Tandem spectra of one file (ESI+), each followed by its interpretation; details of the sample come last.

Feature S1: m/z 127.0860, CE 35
1) 70.0647[1000] = C4H8N+ (C2H3NO lost)
2) 79.1012[81]
3) 83.0731[85]
4) 85.0755[635] = C4H9N2+ (C2H2O lost)
5) 121.9150[94]
6) 127.0860[177] = precursor
Annotation: The ion is C6H11N2O+. Retention 7.1 min.
Ranked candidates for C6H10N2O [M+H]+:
4-Morpholineacetonitrile, N#CCN1CCOCC1, p=16%
2,6-Dimethyl-2,3,4,5-tetrahydropyridazin-3-one, CC1=NN(C)C(=O)CC1, p=4%
none of these, p=80%

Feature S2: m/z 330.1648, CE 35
1) 60.0440[436] = C2H6NO+
2) 84.0439[473] = C4H6NO+
3) 86.0960[944] = C5H12N+
4) 88.0388[120] = C3H6NO2+
5) 98.9836[79]
6) 106.0493[1000] = C3H8NO3+
7) 129.0651[48] = C5H9N2O2+
8) 135.9892[35]
9) 141.0651[39]
10) 157.8690[38]
11) 197.1276[619] = C10H17N2O2+ (C4H7NO4 lost)
12) 225.1224[158] = C11H17N2O3+ (C3H7NO3 lost)
13) 275.8327[35]
14) 304.8001[39]
15) 310.8055[42]
16) 312.1539[160] = C14H22N3O5+ (H2O lost)
17) 322.3251[36]
Annotation: The ion is C14H24N3O6+. Class: Carboxylic acids and derivatives. Retention 7.1 min.
Ranked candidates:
Glu-Leu-Ser, CC(C)CC(NC(=O)C(N)CCC(=O)O)C(=O)NC(CO)C(=O)O as [M+H-H2O]+, p=12%
CC(C)CC(NC(=O)C1CCC(=O)N1)C(=O)NC(CO)C(=O)O as [M+H]+ (in silico), p=7%
Glu-Ile-Ser, CCC(C)C(NC(=O)C(N)CCC(=O)O)C(=O)NC(CO)C(=O)O as [M+H-H2O]+, p=4%
none of these, p=77%

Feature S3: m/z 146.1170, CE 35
1) 58.0649[179] = C3H8N+ (C4H8O2 lost)
2) 60.0805[201] = C3H10N+ (C4H6O2 lost)
3) 62.9287[205]
4) 67.0624[89]
5) 86.0595[481] = C4H8NO+ (C3H8O lost)
6) 86.0960[1000] = C5H12N+ (C2H4O2 lost)
7) 87.0436[260] = C4H7O2+ (C3H9N lost)
8) 87.0629[883]
9) 118.0386[92]
10) 118.9669[160]
11) 131.9192[103]
12) 146.1168[315] = precursor
Annotation: The ion is C7H16NO2+. Class: Carboxylic acids and derivatives. Retention 7.1 min.

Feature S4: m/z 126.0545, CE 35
1) 53.0383[126] = C4H5+ (C2H3NO2 lost)
2) 54.0336[37] = C3H4N+ (C3H4O2 lost)
3) 55.0176[18] = C3H3O+ (C3H5NO lost)
4) 56.0492[81] = C3H6N+ (C3H2O2 lost)
5) 56.9645[31]
6) 57.0332[22] = C3H5O+ (C3H3NO lost)
7) 60.0468[17]
8) 68.9969[18] = C3HO2+ (C3H7N lost)
9) 70.0647[36] = C4H8N+ (C2O2 lost)
10) 71.0123[92] = C3H3O2+ (C3H5N lost)
11) 80.0490[50] = C5H6N+ (CH2O2 lost)
12) 81.0330[82] = C5H5O+ (CH3NO lost)
13) 84.9592[62]
14) 98.0597[26] = C5H8NO+ (CO lost)
15) 102.9697[18]
16) 108.0439[61] = C6H6NO+ (H2O lost)
17) 109.0279[39] = C6H5O2+ (NH3 lost)
18) 126.0544[1000] = precursor
Annotation: Ion C6H8NO2+, likely [M+H]+ of C6H7NO2; structure open. Retention 7.1 min.
Ranked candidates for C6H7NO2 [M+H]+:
2-methyl-4H-1,4-oxazepin-5-one, CC1=CNC(=O)C=CO1, p=6%
Cc1occc(=O)c1N (in silico), p=4%
Cc1c(N)occc1=O (in silico), p=3%
none of these, p=87%

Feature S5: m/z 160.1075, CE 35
1) 59.0487[758] = C3H7O+ (C3H7N3O lost)
2) 77.9191[185]
3) 88.9922[154]
4) 92.0523[183]
5) 93.0361[163]
6) 101.0591[1000] = C5H9O2+ (CH5N3 lost)
7) 160.1073[280] = precursor
Annotation: Ion C6H14N3O2+, likely [M+H]+ of C6H13N3O2; structure open. Class: Carboxylic acids and derivatives. Retention 7.1 min.

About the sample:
Organism: Homo sapiens
Instrument: Obitrap ID-X Tribrid
Run details: decomposition stage: Skeletonised; time: 790 days post-mortem; method: HILIC, positive ESI, metabolomics; material: tibial bone; clinical group: deceased body donor
Study: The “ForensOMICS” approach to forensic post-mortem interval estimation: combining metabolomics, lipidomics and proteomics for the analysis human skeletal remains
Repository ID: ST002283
